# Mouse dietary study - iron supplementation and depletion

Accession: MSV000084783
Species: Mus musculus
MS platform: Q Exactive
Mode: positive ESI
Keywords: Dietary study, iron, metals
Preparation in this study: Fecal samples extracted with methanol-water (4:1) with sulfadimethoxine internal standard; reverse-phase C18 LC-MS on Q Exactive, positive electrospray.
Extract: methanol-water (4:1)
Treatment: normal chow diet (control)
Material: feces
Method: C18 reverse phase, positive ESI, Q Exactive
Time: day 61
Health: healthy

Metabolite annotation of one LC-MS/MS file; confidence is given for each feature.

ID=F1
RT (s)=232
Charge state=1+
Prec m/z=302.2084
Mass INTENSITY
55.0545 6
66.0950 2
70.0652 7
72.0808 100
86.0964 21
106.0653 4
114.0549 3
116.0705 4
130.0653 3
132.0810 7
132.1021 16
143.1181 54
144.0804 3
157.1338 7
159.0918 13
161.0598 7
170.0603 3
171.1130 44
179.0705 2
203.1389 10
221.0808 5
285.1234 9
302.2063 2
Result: C14H28N3O4+; most likely C14H27N3O4 as [M+H]+. No structure assigned.
Possible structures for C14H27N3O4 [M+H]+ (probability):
- Ala-Val-Ile, CCC(C)C(NC(=O)C(NC(=O)C(C)N)C(C)C)C(=O)O, p=0.17
- Ala-Val-Leu, CC(C)CC(NC(=O)C(NC(=O)C(C)N)C(C)C)C(=O)O, p=0.12
- something else, p=0.71
Assigned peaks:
- 55.0545 C4H7+
- 70.0652 C4H8N+
- 72.0808 C4H10N+
- 86.0964 C5H12N+
- 106.0653 C7H8N+
- 116.0705 C5H10NO2+
- 132.0810 C9H10N+
- 132.1021 C6H14NO2+
- 143.1181 C7H15N2O+
- 157.1338 C8H17N2O+
- 159.0918 C10H11N2+
- 161.0598 C10H9O2+
- 171.1130 C8H15N2O2+
- 203.1389 C9H19N2O3+ (loss of C5H9NO)
- 302.2063 C14H28N3O4+ (precursor)

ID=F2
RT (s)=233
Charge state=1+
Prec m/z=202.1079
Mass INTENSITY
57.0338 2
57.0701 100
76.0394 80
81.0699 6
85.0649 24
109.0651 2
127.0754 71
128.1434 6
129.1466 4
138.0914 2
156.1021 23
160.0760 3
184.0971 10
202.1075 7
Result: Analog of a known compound (CCCCC(=O)CC(=O)NC1CCOC1=O); mass difference -26.0157, -C2H2. (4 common, 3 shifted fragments) Formula C9H15NO4, [M+H]+. The scaffold is a hypothesis.
Assigned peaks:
- 57.0338 C3H5O+
- 57.0701 C4H9+
- 76.0394 C2H6NO2+
- 81.0699 C6H9+
- 85.0649 C5H9O+
- 127.0754 C7H11O2+ (loss of C2H5NO2)
- 156.1021 C8H14NO2+ (loss of CH2O2)
- 184.0971 C9H14NO3+ (loss of H2O)
- 202.1075 C9H16NO4+ (precursor)

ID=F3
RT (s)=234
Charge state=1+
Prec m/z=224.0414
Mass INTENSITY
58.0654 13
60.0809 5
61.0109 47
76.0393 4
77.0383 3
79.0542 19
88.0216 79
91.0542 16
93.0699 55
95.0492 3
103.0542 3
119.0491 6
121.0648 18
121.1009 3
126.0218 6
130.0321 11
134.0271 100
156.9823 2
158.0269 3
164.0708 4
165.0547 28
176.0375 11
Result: C7H14NO3S2+; most likely C7H13NO3S2 as [M+H]+. No structure assigned. Likely class: Carboxylic acids and derivatives.
Possible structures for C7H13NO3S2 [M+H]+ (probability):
- 2-acetamido-3-(methylsulfanylmethylsulfanyl)propanoic acid, CSCSCC(NC(C)=O)C(=O)O, p=0.40
- 2-acetamido-4-(methyldisulfanyl)butanoic acid, CSSCCC(NC(C)=O)C(=O)O, p=0.04
- something else, p=0.56
Assigned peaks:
- 58.0654 C3H8N+
- 60.0809 C3H10N+
- 61.0109 C2H5S+
- 76.0393 C2H6NO2+
- 79.0542 C6H7+
- 88.0216 C3H6NS+
- 91.0542 C7H7+
- 93.0699 C7H9+
- 126.0218 C2H8NO3S+ (loss of C5H6S)
- 130.0321 C5H8NOS+ (loss of C2H6O2S)
- 134.0271 C4H8NO2S+ (loss of C3H6OS)
- 176.0375 C6H10NO3S+ (loss of CH4S)

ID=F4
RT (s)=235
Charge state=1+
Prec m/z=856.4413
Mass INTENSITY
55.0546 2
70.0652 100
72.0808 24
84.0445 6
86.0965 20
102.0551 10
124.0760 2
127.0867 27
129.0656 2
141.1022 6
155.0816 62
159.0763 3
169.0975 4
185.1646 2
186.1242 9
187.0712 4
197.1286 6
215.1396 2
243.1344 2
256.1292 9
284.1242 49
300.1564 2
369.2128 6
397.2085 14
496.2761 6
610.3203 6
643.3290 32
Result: C37H62N9O14+; most likely C37H61N9O14 as [M+H]+. No structure assigned. Likely class: Carboxylic acids and derivatives.
Assigned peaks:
- 70.0652 C4H8N+
- 72.0808 C4H10N+
- 84.0445 C4H6NO+
- 86.0965 C5H12N+
- 102.0551 C4H8NO2+
- 127.0867 C6H11N2O+
- 141.1022 C7H13N2O+
- 155.0816 C7H11N2O2+
- 169.0975 C8H13N2O2+
- 186.1242 C8H16N3O2+
- 197.1286 C10H17N2O2+
- 256.1292 C11H18N3O4+
- 284.1242 C12H18N3O5+
- 643.3290 C28H47N6O11+

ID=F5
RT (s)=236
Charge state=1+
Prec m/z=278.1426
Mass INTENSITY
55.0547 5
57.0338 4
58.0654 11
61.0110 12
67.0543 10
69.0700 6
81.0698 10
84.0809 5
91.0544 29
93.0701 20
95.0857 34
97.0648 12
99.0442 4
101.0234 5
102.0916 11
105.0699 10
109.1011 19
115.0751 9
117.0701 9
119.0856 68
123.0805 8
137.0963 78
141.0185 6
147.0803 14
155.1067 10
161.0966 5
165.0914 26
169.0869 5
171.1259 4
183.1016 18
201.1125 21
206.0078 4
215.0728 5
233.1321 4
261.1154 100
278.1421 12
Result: Composition C12H24NO4S+; not identified further.
Assigned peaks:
- 55.0547 C4H7+
- 57.0338 C3H5O+
- 61.0110 C2H5S+
- 67.0543 C5H7+
- 69.0700 C5H9+
- 81.0698 C6H9+
- 91.0544 C7H7+
- 93.0701 C7H9+
- 95.0857 C7H11+
- 97.0648 C6H9O+
- 99.0442 C5H7O2+
- 101.0234 C4H5O3+
- 105.0699 C8H9+
- 109.1011 C8H13+
- 115.0751 C6H11O2+
- 117.0701 C9H9+
- 119.0856 C9H11+
- 123.0805 C8H11O+
- 137.0963 C9H13O+
- 141.0185 C6H5O4+
- 147.0803 C10H11O+
- 155.1067 C9H15O2+
- 161.0966 C11H13O+
- 165.0914 C10H13O2+
- 169.0869 C9H13O3+
- 183.1016 C10H15O3+ (loss of C2H9NOS)
- 201.1125 C10H17O4+ (loss of C2H7NS)
- 215.0728 C10H15O3S+ (loss of C2H9NO)
- 261.1154 C12H21O4S+ (loss of NH3)
- 278.1421 C12H24NO4S+ (precursor)

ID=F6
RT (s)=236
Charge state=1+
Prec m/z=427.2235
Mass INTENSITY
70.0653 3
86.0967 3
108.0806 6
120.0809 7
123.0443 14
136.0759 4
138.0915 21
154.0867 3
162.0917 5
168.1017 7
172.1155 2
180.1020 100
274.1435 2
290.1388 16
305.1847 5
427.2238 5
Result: Composition C24H31N2O5+; not identified further.
Assigned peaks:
- 108.0806 C7H10N+
- 120.0809 C8H10N+
- 123.0443 C7H7O2+
- 138.0915 C8H12NO+
- 162.0917 C10H12NO+
- 168.1017 C9H14NO2+
- 180.1020 C10H14NO2+
- 290.1388 C16H20NO4+
- 427.2238 C24H31N2O5+ (precursor)

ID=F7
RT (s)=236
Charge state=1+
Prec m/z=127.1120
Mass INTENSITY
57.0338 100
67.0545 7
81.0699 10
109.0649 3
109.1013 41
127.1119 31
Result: Composition C8H15O+; not identified further. Likely class: Organooxygen compounds.
Assigned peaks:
- 57.0338 C3H5O+ (loss of C5H10)
- 67.0545 C5H7+ (loss of C3H8O)
- 81.0699 C6H9+ (loss of C2H6O)
- 109.1013 C8H13+ (loss of H2O)
- 127.1119 C8H15O+ (precursor)

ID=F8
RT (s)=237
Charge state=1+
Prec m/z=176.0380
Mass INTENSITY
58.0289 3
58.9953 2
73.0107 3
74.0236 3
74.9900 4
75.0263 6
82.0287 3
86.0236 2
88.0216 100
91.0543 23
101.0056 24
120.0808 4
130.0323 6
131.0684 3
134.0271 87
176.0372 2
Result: Composition C6H10NO3S+; not identified further.
Assigned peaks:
- 74.9900 C2H3OS+
- 75.0263 C3H7S+
- 88.0216 C3H6NS+ (loss of C3H4O3)
- 101.0056 C4H5OS+ (loss of C2H5NO2)
- 130.0323 C5H8NOS+ (loss of CH2O2)
- 134.0271 C4H8NO2S+ (loss of C2H2O)
- 176.0372 C6H10NO3S+ (precursor)

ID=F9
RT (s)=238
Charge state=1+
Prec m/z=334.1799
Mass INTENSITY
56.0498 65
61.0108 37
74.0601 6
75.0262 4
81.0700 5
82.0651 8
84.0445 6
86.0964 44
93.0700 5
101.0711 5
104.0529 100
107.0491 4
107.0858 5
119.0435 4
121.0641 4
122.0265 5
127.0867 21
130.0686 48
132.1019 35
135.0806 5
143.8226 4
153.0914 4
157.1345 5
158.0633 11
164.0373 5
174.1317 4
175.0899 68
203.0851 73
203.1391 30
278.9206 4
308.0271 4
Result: C14H28N3O4S+; most likely C14H27N3O4S as [M+H]+. No structure assigned. Likely class: Carboxylic acids and derivatives.
Possible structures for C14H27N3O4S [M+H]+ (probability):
- Met-Ala-Leu, CSCCC(N)C(=O)NC(C)C(=O)NC(CC(C)C)C(=O)O, p=0.20
- Met-Ala-Ile, CCC(C)C(NC(=O)C(C)NC(=O)C(N)CCSC)C(=O)O, p=0.03
- something else, p=0.77
Assigned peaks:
- 56.0498 C3H6N+
- 61.0108 C2H5S+
- 74.0601 C3H8NO+
- 75.0262 C3H7S+
- 81.0700 C6H9+
- 82.0651 C5H8N+
- 84.0445 C4H6NO+
- 86.0964 C5H12N+
- 93.0700 C7H9+
- 101.0711 C4H9N2O+
- 104.0529 C4H10NS+
- 107.0858 C8H11+
- 121.0641 C8H9O+
- 122.0265 C3H8NO2S+
- 127.0867 C6H11N2O+
- 130.0686 C6H12NS+
- 132.1019 C6H14NO2+
- 135.0806 C9H11O+
- 153.0914 C9H13O2+
- 157.1345 C8H17N2O+
- 158.0633 C7H12NOS+
- 164.0373 C5H10NO3S+
- 174.1317 C9H20NS+
- 175.0899 C7H15N2OS+
- 203.0851 C8H15N2O2S+
- 203.1391 C9H19N2O3+

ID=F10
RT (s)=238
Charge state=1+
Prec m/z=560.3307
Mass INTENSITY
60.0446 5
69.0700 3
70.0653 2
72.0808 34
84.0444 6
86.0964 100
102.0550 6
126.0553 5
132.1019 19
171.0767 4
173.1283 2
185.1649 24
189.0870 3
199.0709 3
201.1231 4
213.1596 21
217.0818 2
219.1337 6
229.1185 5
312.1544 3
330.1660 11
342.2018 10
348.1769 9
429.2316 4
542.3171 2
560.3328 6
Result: C25H46N5O9+; most likely C25H45N5O9 as [M+H]+. No structure assigned. Likely class: Carboxylic acids and derivatives.
Assigned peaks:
- 60.0446 C2H6NO+
- 72.0808 C4H10N+
- 84.0444 C4H6NO+
- 86.0964 C5H12N+
- 102.0550 C4H8NO2+
- 126.0553 C6H8NO2+
- 132.1019 C6H14NO2+
- 185.1649 C10H21N2O+
- 213.1596 C11H21N2O2+
- 219.1337 C9H19N2O4+
- 229.1185 C10H17N2O4+
- 330.1660 C14H24N3O6+
- 342.2018 C16H28N3O5+
- 348.1769 C14H26N3O7+
- 560.3328 C25H46N5O9+ (precursor)

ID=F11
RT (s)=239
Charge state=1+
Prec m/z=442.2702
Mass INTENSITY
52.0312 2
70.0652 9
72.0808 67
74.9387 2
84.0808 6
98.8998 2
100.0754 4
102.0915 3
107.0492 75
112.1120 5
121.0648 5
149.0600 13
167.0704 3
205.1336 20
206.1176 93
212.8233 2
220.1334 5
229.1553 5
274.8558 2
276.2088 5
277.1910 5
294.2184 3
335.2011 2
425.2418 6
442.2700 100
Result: C25H36N3O4+; most likely C25H35N3O4 as [M+H]+. No structure assigned. Likely class: Phenols.
Possible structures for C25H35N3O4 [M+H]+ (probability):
- NCCCCN(CCCNC(=O)CCc1ccc(O)cc1)C(=O)CCc1ccc(O)cc1 (in silico), p=0.17
- O=C(CCc1ccc(O)cc1)NCCCCNCCCNC(=O)CCc1ccc(O)cc1 (in silico), p=0.03
- something else, p=0.80
Assigned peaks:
- 70.0652 C4H8N+
- 72.0808 C4H10N+
- 84.0808 C5H10N+
- 107.0492 C7H7O+
- 112.1120 C7H14N+
- 121.0648 C8H9O+
- 149.0600 C9H9O2+
- 205.1336 C12H17N2O+
- 206.1176 C12H16NO2+
- 220.1334 C13H18NO2+
- 229.1553 C11H21N2O3+
- 277.1910 C16H25N2O2+
- 425.2418 C25H33N2O4+ (loss of NH3)
- 442.2700 C25H36N3O4+ (precursor)

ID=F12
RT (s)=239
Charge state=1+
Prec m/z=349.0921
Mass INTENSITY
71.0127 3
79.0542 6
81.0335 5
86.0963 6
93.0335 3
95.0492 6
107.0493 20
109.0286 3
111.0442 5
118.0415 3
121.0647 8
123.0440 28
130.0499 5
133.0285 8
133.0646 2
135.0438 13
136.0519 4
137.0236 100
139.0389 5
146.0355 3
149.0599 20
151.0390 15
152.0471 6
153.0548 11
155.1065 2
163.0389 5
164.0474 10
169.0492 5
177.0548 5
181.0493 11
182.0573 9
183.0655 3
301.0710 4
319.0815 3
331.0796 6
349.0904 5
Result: C17H17O8+; most likely C17H16O8 as [M+H]+. No structure assigned.
Possible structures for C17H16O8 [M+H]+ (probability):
- COc1cc(C(=O)O)ccc1OC(CO)C(=O)c1ccc(O)c(O)c1 (in silico), p=0.10
- crassifogenin C, O=C(c1ccc(O)c(O)c1)C(O)CC1(c2ccc(O)c(O)c2)OC1O, p=0.05
- something else, p=0.85
Assigned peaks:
- 79.0542 C6H7+
- 81.0335 C5H5O+
- 95.0492 C6H7O+
- 107.0493 C7H7O+
- 111.0442 C6H7O2+
- 121.0647 C8H9O+
- 123.0440 C7H7O2+
- 133.0285 C8H5O2+
- 135.0438 C8H7O2+
- 137.0236 C7H5O3+
- 139.0389 C7H7O3+
- 149.0599 C9H9O2+
- 151.0390 C8H7O3+
- 153.0548 C8H9O3+
- 163.0389 C9H7O3+
- 169.0492 C8H9O4+
- 177.0548 C10H9O3+
- 181.0493 C9H9O4+
- 301.0710 C16H13O6+ (loss of CH4O2)
- 349.0904 C17H17O8+ (precursor)

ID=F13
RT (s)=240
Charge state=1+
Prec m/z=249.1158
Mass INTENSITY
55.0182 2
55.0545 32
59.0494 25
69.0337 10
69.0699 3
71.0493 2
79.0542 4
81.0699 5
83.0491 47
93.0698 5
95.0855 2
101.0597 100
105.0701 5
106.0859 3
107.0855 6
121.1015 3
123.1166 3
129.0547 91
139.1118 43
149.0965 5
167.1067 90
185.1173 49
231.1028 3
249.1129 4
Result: Best formula C11H20O4S as [M+H]+; not identified further.
Assigned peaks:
- 55.0545 C4H7+
- 59.0494 C3H7O+
- 69.0337 C4H5O+
- 81.0699 C6H9+
- 83.0491 C5H7O+
- 93.0698 C7H9+
- 101.0597 C5H9O2+
- 105.0701 C8H9+
- 107.0855 C8H11+
- 129.0547 C6H9O3+
- 139.1118 C9H15O+
- 149.0965 C10H13O+
- 167.1067 C10H15O2+ (loss of CH6O2S)
- 185.1173 C10H17O3+ (loss of CH4OS)
- 249.1129 C11H21O4S+ (precursor)

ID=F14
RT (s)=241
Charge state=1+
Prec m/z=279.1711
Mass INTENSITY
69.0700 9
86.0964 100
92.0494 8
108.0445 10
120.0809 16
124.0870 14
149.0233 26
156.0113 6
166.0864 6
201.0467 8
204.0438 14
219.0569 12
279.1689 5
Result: C15H23N2O3+; most likely C15H22N2O3 as [M+H]+. No structure assigned. Likely class: Carboxylic acids and derivatives.
Possible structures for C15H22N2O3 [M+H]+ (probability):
- H-Ile-Phe, CCC(C)C(N)C(=O)NC(Cc1ccccc1)C(=O)O, p=0.16
- H-Leu-Phe-OH, CC(C)CC(N)C(=O)NC(Cc1ccccc1)C(=O)O, p=0.12
- something else, p=0.72
Assigned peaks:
- 69.0700 C5H9+
- 86.0964 C5H12N+
- 92.0494 C6H6N+
- 108.0445 C6H6NO+
- 120.0809 C8H10N+
- 149.0233 C8H5O3+
- 166.0864 C9H12NO2+
- 279.1689 C15H23N2O3+ (precursor)

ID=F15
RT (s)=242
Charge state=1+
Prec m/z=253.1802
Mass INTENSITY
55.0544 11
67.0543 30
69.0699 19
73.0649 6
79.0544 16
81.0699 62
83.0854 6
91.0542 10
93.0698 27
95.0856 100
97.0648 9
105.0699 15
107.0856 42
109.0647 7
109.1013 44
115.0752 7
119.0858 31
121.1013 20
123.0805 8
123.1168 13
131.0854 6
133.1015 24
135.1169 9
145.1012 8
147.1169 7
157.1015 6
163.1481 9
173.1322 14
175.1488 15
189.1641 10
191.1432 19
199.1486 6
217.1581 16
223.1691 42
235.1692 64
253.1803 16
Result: C15H25O3+; most likely C15H24O3 as [M+H]+. No structure assigned.
Assigned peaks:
- 55.0544 C4H7+
- 67.0543 C5H7+
- 69.0699 C5H9+
- 73.0649 C4H9O+
- 79.0544 C6H7+
- 81.0699 C6H9+
- 83.0854 C6H11+
- 91.0542 C7H7+
- 93.0698 C7H9+
- 95.0856 C7H11+
- 97.0648 C6H9O+
- 105.0699 C8H9+
- 107.0856 C8H11+
- 109.0647 C7H9O+
- 109.1013 C8H13+
- 115.0752 C6H11O2+
- 119.0858 C9H11+
- 121.1013 C9H13+
- 123.0805 C8H11O+
- 123.1168 C9H15+
- 131.0854 C10H11+
- 133.1015 C10H13+
- 135.1169 C10H15+
- 147.1169 C11H15+
- 157.1015 C12H13+ (loss of C3H12O3)
- 163.1481 C12H19+ (loss of C3H6O3)
- 173.1322 C13H17+ (loss of C2H8O3)
- 175.1488 C13H19+ (loss of C2H6O3)
- 189.1641 C14H21+ (loss of CH2O2 + H2O)
- 191.1432 C13H19O+ (loss of C2H6O2)
- 199.1486 C15H19+ (loss of 3 H2O)
- 217.1581 C15H21O+ (loss of 2 H2O)
- 223.1691 C14H23O2+ (loss of CH2O)
- 235.1692 C15H23O2+ (loss of H2O)
- 253.1803 C15H25O3+ (precursor)

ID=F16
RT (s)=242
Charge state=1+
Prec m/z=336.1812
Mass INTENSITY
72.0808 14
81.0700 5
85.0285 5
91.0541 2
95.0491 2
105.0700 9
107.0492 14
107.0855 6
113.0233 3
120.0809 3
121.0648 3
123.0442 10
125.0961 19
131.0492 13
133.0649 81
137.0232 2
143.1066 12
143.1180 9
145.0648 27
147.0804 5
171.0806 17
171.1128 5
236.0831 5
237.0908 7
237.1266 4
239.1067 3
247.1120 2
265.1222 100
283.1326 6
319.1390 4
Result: C18H26NO5+; most likely C18H22O5 as [M+NH4]+. No structure assigned.
Assigned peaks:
- 81.0700 C6H9+
- 85.0285 C4H5O2+
- 105.0700 C8H9+
- 107.0492 C7H7O+
- 107.0855 C8H11+
- 123.0442 C7H7O2+
- 125.0961 C8H13O+
- 131.0492 C9H7O+
- 133.0649 C9H9O+
- 143.1066 C8H15O2+
- 145.0648 C10H9O+
- 147.0804 C10H11O+
- 171.0806 C12H11O+
- 237.0908 C16H13O2+ (loss of C2H13NO3)
- 265.1222 C18H17O2+ (loss of H9NO3)
- 283.1326 C18H19O3+ (loss of 2 H2O + NH3)

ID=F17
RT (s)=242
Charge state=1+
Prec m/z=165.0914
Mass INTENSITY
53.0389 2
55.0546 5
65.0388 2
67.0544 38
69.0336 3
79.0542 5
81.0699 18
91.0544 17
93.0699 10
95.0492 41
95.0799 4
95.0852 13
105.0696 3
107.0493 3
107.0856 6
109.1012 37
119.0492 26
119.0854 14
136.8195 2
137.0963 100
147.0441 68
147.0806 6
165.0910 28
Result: Composition C10H13O2+; not identified further. May be an in-source fragment.
Assigned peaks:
- 55.0546 C4H7+
- 67.0544 C5H7+ (loss of C5H6O2)
- 79.0542 C6H7+ (loss of C4H6O2)
- 81.0699 C6H9+ (loss of C4H4O2)
- 91.0544 C7H7+ (loss of C3H6O2)
- 93.0699 C7H9+ (loss of C3H4O2)
- 95.0492 C6H7O+ (loss of C4H6O)
- 95.0852 C7H11+ (loss of C3H2O2)
- 107.0856 C8H11+ (loss of C2H2O2)
- 109.1012 C8H13+ (loss of C2O2)
- 119.0492 C8H7O+ (loss of C2H6O)
- 119.0854 C9H11+ (loss of CH2O2)
- 137.0963 C9H13O+ (loss of CO)
- 147.0806 C10H11O+ (loss of H2O)
- 165.0910 C10H13O2+ (precursor)

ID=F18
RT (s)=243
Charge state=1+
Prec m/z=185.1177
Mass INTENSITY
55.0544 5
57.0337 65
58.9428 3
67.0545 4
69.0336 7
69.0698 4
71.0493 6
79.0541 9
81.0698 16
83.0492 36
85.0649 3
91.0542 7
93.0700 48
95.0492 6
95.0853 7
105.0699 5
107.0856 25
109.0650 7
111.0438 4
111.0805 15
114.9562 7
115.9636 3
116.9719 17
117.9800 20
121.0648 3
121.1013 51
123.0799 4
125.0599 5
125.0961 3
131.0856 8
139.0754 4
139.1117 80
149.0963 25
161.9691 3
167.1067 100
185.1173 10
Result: Composition C10H17O3+; not identified further. Co-elutes with F13, which gives this ion as a fragment: possibly formed in the source.
Assigned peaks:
- 55.0544 C4H7+
- 57.0337 C3H5O+
- 67.0545 C5H7+
- 69.0336 C4H5O+
- 71.0493 C4H7O+
- 79.0541 C6H7+
- 81.0698 C6H9+
- 83.0492 C5H7O+
- 91.0542 C7H7+ (loss of C3H10O3)
- 93.0700 C7H9+ (loss of C3H8O3)
- 95.0492 C6H7O+ (loss of C4H10O2)
- 95.0853 C7H11+ (loss of C3H6O3)
- 105.0699 C8H9+ (loss of C2H8O3)
- 107.0856 C8H11+ (loss of C2H6O3)
- 109.0650 C7H9O+ (loss of C3H8O2)
- 111.0805 C7H11O+ (loss of C3H6O2)
- 121.1013 C9H13+ (loss of CH2O2 + H2O)
- 125.0599 C7H9O2+ (loss of C3H8O)
- 131.0856 C10H11+ (loss of 3 H2O)
- 139.1117 C9H15O+ (loss of CH2O2)
- 149.0963 C10H13O+ (loss of 2 H2O)
- 167.1067 C10H15O2+ (loss of H2O)
- 185.1173 C10H17O3+ (precursor)
